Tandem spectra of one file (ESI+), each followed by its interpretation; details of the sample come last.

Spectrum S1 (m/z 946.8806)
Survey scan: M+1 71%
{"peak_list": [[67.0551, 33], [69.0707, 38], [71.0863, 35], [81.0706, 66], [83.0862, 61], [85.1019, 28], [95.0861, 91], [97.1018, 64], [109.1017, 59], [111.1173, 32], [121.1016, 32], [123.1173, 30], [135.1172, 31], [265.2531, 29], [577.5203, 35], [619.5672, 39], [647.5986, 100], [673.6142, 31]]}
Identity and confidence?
Lipid: TG 57:2 (C60H112O6, [M+NH4]+). Elutes at 24.0 min. CE 27.5.

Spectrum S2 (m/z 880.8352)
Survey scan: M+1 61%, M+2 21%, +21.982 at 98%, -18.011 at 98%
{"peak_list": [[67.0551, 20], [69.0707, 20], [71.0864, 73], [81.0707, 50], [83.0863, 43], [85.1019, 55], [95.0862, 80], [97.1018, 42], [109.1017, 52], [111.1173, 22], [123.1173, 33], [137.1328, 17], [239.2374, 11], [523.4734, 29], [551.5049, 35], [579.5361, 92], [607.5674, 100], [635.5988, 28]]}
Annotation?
Fragments: 607.5674 C39H75O4+, 579.5361 C37H71O4+. triacylglycerol; TG 52:0; C55H106O6; [M+NH4]+. Elutes at 24.0 min. CE 27.5.

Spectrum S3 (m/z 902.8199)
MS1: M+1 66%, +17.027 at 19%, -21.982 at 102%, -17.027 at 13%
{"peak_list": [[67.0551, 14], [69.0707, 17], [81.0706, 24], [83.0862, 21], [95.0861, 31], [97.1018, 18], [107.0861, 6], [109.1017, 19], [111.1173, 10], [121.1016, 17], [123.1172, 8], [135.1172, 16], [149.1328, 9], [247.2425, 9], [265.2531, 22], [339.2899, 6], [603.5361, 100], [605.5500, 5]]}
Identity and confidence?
Peaks explained: 603.5361 C39H71O4+, 95.0861 C7H11+, 81.0706 C6H9+. Likely formula C57H104O6 ([M+NH4]+, ion C57H108NO6+). (p = 1.00). Elutes at 24.0 min. CE 27.5.

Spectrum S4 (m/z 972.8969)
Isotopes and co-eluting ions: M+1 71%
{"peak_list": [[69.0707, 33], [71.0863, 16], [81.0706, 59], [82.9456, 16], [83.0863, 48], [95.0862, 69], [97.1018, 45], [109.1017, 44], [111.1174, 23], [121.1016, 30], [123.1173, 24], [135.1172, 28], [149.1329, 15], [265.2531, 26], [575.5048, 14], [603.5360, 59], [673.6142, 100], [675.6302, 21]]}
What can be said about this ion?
Fragment formulas: 603.5360 C39H71O4+, 109.1017 C8H13+, 97.1018 C7H13+, 95.0862 C7H11+, 83.0863 C6H11+, 81.0706 C6H9+. triacylglycerol; TG 59:3; C62H114O6; [M+NH4]+. Elutes at 24.0 min. CE 27.5.

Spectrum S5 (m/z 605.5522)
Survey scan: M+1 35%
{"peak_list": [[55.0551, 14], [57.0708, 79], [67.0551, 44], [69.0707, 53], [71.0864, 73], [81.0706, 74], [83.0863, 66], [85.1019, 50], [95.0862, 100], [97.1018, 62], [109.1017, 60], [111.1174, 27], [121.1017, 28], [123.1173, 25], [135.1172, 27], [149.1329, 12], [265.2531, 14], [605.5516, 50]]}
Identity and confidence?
Fragment formulas: 97.1018 C7H13+, 95.0862 C7H11+, 83.0863 C6H11+, 81.0706 C6H9+, 71.0864 C5H11+, 57.0708 C4H9+. Likely formula C39H74O5 ([M+H-H2O]+, ion C39H73O4+). (p = 0.96). Elutes at 24.0 min. CE 27.5.

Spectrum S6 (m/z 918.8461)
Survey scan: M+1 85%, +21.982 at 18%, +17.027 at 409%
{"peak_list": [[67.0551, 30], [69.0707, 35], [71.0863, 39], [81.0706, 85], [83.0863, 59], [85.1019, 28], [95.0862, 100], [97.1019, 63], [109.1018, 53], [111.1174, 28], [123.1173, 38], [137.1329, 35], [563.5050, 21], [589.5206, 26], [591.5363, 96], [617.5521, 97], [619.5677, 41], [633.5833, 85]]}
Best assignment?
Fragments: 617.5521 C40H73O4+, 95.0862 C7H11+. Likely formula C58H108O6 ([M+NH4]+, ion C58H112NO6+). Class: Glycerolipids. (p = 0.92). Elutes at 24.0 min. CE 27.5.

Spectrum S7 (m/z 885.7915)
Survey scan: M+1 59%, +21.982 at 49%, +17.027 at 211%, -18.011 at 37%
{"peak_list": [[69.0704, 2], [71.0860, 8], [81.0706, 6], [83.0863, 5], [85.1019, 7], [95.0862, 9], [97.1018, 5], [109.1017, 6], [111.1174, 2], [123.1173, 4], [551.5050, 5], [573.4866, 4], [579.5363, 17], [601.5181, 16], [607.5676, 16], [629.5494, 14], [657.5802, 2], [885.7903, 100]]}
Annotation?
Fragments: 629.5494 C39H74NaO4+, 601.5181 C37H70NaO4+, 95.0862 C7H11+, 71.0860 C5H11+. Tentative composition C55H106NaO6+. Elutes at 24.0 min. CE 27.5.

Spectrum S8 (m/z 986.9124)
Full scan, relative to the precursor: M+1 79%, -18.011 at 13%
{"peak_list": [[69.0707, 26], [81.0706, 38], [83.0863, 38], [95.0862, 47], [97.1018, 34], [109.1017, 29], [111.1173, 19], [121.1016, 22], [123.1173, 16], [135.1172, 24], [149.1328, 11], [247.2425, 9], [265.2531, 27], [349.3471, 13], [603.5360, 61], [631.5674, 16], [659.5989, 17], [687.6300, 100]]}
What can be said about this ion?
Main product ions: 687.6300 C45H83O4+, 603.5360 C39H71O4+, 95.0862 C7H11+. triacylglycerol; TG 60:3; C63H116O6; [M+NH4]+. Elutes at 24.0 min. CE 27.5.

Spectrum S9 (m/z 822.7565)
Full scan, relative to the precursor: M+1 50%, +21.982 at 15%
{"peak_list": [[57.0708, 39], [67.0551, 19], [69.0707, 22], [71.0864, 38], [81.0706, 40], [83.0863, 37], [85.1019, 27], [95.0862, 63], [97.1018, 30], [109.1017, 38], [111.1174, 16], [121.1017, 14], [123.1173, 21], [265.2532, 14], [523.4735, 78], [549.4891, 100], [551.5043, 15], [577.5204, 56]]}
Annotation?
Fragments: 549.4891 C35H65O4+, 523.4735 C33H63O4+. Lipid: TG 48:1 (C51H96O6, [M+NH4]+). Elutes at 24.0 min. CE 27.5.

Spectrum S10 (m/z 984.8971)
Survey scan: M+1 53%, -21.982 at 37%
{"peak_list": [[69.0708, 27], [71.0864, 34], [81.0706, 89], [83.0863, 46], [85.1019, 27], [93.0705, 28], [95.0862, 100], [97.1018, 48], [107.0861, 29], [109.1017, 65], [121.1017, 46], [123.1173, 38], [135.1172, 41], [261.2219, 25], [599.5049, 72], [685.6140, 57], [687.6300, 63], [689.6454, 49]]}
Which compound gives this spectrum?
Peaks explained: 95.0862 C7H11+, 81.0706 C6H9+. triacylglycerol; TG 60:4; C63H114O6; [M+NH4]+. Elutes at 24.0 min. CE 27.5.

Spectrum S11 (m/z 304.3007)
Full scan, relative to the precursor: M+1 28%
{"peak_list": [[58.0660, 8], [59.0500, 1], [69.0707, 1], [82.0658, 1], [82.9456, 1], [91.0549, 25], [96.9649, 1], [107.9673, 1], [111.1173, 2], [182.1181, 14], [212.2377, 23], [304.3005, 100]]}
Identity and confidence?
Fragments: 212.2377 C14H30N+, 111.1173 C8H15+, 91.0549 C7H7+, 58.0660 C3H8N+. [M]+ of C21H38N: Benzododecinium, CCCCCCCCCCCC[N+](C)(C)Cc1ccccc1, or an isomer much like it. (p = 0.99). Elutes at 24.0 min. CE 27.5.
Ranked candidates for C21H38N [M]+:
- Benzododecinium, CCCCCCCCCCCC[N+](C)(C)Cc1ccccc1 (99%)
- not listed (1%)

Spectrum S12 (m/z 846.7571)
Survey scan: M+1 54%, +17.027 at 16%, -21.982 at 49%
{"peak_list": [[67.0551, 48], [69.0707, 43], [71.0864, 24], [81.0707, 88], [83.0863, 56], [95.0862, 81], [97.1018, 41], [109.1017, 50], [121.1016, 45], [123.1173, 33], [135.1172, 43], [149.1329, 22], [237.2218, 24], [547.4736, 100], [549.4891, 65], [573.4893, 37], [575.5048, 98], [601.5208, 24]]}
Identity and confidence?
Fragment formulas: 575.5048 C37H67O4+, 547.4736 C35H63O4+, 81.0707 C6H9+. triacylglycerol; TG 50:3; C53H96O6; [M+NH4]+. Elutes at 24.1 min. CE 27.5.

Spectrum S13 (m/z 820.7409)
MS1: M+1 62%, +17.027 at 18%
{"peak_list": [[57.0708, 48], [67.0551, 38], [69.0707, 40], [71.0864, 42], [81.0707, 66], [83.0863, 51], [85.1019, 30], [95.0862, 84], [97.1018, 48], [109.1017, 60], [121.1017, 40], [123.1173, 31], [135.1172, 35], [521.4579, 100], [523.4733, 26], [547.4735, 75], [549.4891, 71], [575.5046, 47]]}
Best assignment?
Lipid: TG 48:2 (C51H94O6, [M+NH4]+). Elutes at 24.1 min. CE 27.5.

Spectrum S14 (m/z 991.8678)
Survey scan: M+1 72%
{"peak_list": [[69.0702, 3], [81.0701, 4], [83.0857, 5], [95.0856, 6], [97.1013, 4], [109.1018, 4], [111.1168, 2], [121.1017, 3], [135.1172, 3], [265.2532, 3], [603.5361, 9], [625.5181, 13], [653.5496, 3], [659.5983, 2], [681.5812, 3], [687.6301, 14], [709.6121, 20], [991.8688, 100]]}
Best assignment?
Main product ions: 709.6121 C45H82NaO4+, 625.5181 C39H70NaO4+, 95.0856 C7H11+, 83.0857 C6H11+. Tentative composition C63H116NaO6+. Elutes at 24.1 min. CE 27.5.

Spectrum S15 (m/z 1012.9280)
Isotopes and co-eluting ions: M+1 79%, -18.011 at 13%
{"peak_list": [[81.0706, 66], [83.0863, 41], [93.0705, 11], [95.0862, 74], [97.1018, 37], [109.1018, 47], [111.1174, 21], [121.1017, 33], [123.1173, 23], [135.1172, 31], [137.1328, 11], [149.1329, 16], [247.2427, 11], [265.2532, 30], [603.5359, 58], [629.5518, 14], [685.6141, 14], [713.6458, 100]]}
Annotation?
Peaks explained: 713.6458 C47H85O4+, 95.0862 C7H11+. Lipid: TG 62:4 (C65H118O6, [M+NH4]+). Elutes at 24.1 min. CE 27.5.

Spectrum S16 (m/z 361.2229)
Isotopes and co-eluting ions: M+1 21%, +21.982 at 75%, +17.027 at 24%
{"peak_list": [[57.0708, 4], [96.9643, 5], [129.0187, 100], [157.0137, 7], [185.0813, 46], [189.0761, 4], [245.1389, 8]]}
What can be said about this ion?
Main product ions: 185.0813 C9H13O4+, 129.0187 C5H5O4+. Putatively Tributyl citrate (C18H32O7, [M+H]+): CCCCOC(=O)CC(O)(CC(=O)OCCCC)C(=O)OCCCC. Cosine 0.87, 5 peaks. Elutes at 24.1 min. CE 27.5.

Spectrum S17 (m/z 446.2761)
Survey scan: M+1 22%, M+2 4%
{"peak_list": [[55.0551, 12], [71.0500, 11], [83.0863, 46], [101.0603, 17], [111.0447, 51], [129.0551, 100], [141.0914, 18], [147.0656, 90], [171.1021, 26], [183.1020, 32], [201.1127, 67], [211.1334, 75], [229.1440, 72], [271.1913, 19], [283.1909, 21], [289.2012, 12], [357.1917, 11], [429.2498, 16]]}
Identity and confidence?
Fragments: 229.1440 C12H21O4+, 211.1334 C12H19O3+, 147.0656 C6H11O4+, 129.0551 C6H9O3+. Likely formula C22H36O8 ([M+NH4]+, ion C22H40NO8+). (p = 0.92). Elutes at 24.1 min. CE 27.5.
Ranked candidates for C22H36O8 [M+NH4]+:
- O=C1CCCCC(=O)OCCCCOC(=O)CCCCC(=O)OCCCCCCO1 (in silico) (9%)
- CC1(C)COC(=O)CCCCC(=O)OCC(C)(C)COC(=O)CCCCC(=O)OC1 (4%)
- O=C1CCCCCCC(=O)OCCCCOC(=O)CCCCC(=O)OCCCCO1 (in silico) (3%)
- not listed (84%)

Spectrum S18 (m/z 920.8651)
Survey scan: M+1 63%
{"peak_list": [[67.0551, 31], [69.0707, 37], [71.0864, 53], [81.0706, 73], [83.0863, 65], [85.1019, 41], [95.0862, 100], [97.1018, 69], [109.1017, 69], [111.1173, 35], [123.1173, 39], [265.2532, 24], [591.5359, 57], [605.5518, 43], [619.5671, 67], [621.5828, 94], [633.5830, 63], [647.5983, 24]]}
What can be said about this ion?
Main product ions: 633.5830 C41H77O4+, 109.1017 C8H13+, 97.1018 C7H13+, 95.0862 C7H11+, 83.0863 C6H11+, 81.0706 C6H9+. Level 3: TG 55:1 | C58H110O6 | [M+NH4]+. Elutes at 24.1 min. CE 27.5.

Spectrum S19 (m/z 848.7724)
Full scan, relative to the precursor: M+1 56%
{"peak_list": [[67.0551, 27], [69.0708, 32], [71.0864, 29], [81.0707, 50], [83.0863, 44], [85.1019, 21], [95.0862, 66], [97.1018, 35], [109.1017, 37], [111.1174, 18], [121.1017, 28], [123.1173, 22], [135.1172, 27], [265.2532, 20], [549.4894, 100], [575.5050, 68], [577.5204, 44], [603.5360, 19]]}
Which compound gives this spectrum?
Assigned ions: 577.5204 C37H69O4+, 575.5050 C37H67O4+, 549.4894 C35H65O4+, 95.0862 C7H11+, 83.0863 C6H11+, 81.0707 C6H9+. triacylglycerol; TG 50:2; C53H98O6; [M+NH4]+. Elutes at 24.1 min. CE 27.5.

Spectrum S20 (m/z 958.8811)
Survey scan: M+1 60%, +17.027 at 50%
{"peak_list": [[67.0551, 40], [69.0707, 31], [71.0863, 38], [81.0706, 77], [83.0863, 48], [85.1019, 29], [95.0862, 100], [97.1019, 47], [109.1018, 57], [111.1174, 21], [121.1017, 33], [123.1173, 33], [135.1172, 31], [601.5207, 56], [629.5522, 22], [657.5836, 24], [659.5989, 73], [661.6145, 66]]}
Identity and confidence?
Main product ions: 659.5989 C43H79O4+, 95.0862 C7H11+, 81.0706 C6H9+. triacylglycerol; TG 58:3; C61H112O6; [M+NH4]+. Elutes at 24.1 min. CE 27.5.

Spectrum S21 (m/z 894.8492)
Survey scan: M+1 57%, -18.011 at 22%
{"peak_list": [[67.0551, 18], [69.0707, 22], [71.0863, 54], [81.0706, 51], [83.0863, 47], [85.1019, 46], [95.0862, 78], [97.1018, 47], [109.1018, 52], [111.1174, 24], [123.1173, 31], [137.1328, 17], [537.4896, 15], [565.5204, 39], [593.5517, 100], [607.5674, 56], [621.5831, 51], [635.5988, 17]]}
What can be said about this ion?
Main product ions: 593.5517 C38H73O4+, 95.0862 C7H11+. triacylglycerol; TG 53:0; C56H108O6; [M+NH4]+. Elutes at 24.1 min. CE 27.5.

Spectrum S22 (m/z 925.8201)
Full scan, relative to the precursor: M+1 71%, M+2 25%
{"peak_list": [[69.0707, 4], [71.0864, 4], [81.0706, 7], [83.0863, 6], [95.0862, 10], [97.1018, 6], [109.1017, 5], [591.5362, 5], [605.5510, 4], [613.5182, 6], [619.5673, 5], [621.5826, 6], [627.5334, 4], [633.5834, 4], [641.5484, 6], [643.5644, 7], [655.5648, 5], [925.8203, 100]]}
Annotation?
Tentative composition C58H110NaO6+. Elutes at 24.1 min. CE 27.5.

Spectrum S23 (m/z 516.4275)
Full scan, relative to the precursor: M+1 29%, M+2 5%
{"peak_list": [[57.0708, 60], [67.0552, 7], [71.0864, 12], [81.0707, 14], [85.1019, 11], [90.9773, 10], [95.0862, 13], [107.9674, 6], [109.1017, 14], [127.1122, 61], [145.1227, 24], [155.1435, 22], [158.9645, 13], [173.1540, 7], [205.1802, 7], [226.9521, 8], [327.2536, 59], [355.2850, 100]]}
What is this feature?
Main product ions: 355.2850 C21H39O4+, 127.1122 C8H15O+. Likely formula C29H54O6 ([M+NH4]+, ion C29H58NO6+). (p = 0.99). Elutes at 24.1 min. CE 27.5.

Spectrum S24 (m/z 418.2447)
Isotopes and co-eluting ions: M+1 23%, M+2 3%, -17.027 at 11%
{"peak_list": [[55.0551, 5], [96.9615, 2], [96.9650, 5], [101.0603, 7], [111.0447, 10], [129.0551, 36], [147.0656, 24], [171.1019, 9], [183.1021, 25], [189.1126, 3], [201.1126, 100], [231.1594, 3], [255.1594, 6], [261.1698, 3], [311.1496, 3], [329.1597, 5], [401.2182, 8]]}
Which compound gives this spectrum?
Main product ions: 201.1126 C10H17O4+, 129.0551 C6H9O3+. Ion formula C20H36NO8+; adduct and structure open. (p = 1.00). Elutes at 24.1 min. CE 27.5.

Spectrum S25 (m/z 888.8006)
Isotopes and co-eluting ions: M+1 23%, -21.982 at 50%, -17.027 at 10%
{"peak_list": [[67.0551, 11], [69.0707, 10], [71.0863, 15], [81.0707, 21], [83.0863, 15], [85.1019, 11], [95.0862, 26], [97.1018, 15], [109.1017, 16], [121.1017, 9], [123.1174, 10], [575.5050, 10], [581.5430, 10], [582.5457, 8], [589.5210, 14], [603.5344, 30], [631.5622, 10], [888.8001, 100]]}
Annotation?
Assigned ions: 109.1017 C8H13+, 95.0862 C7H11+, 81.0707 C6H9+, 71.0863 C5H11+. Level 3: TG 53:3 | C56H102O6 | [M+NH4]+. Elutes at 24.1 min. CE 27.5.

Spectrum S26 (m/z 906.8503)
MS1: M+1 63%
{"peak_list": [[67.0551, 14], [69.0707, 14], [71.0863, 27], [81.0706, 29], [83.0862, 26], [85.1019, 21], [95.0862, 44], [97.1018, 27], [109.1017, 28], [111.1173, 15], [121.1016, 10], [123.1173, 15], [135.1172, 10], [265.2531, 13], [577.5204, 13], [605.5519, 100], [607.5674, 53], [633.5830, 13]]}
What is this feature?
Peaks explained: 607.5674 C39H75O4+, 605.5519 C39H73O4+, 95.0862 C7H11+. triacylglycerol; TG 54:1; C57H108O6; [M+NH4]+. Sum composition; the individual chains are not resolved. Elutes at 24.1 min. CE 27.5.

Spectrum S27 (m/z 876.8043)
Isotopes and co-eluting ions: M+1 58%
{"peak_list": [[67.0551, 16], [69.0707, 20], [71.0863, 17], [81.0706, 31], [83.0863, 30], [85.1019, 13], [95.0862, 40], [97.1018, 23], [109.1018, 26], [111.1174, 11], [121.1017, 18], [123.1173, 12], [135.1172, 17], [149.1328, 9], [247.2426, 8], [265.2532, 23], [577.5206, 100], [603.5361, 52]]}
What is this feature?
Fragments: 603.5361 C39H71O4+, 577.5206 C37H69O4+, 109.1018 C8H13+, 95.0862 C7H11+, 83.0863 C6H11+, 81.0706 C6H9+. triacylglycerol; TG 52:2; C55H102O6; [M+NH4]+. Elutes at 24.2 min. CE 27.5.

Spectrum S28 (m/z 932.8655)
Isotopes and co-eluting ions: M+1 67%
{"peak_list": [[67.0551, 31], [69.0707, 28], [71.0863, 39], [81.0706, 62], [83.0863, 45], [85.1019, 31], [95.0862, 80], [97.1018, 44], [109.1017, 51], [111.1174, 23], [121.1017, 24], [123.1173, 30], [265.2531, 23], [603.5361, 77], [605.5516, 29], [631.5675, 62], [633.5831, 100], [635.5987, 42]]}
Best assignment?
Peaks explained: 633.5831 C41H77O4+, 631.5675 C41H75O4+, 603.5361 C39H71O4+, 95.0862 C7H11+. triacylglycerol; TG 56:2; C59H110O6; [M+NH4]+. Elutes at 24.2 min. CE 27.5.

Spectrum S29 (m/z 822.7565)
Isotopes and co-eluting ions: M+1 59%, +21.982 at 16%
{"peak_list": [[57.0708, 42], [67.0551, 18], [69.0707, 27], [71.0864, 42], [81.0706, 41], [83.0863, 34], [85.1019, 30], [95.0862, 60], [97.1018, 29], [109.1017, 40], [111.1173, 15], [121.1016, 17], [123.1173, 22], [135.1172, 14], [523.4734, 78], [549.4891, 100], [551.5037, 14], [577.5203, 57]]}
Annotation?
Fragments: 549.4891 C35H65O4+, 523.4734 C33H63O4+. [M+NH4]+ of TG 48:1, C51H96O6 (rule-based lipid annotation). Elutes at 24.2 min. CE 27.5.

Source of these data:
Sample origin: Homo sapiens
Mass spectrometer: Thermo Q Exactive Orbitrap
Sample metadata: material: adipose tissue; clinical group: healthy; extract: hexane phase (neutral lipids); extraction phase: HEX; sample source: Gluteal WAT
Dataset: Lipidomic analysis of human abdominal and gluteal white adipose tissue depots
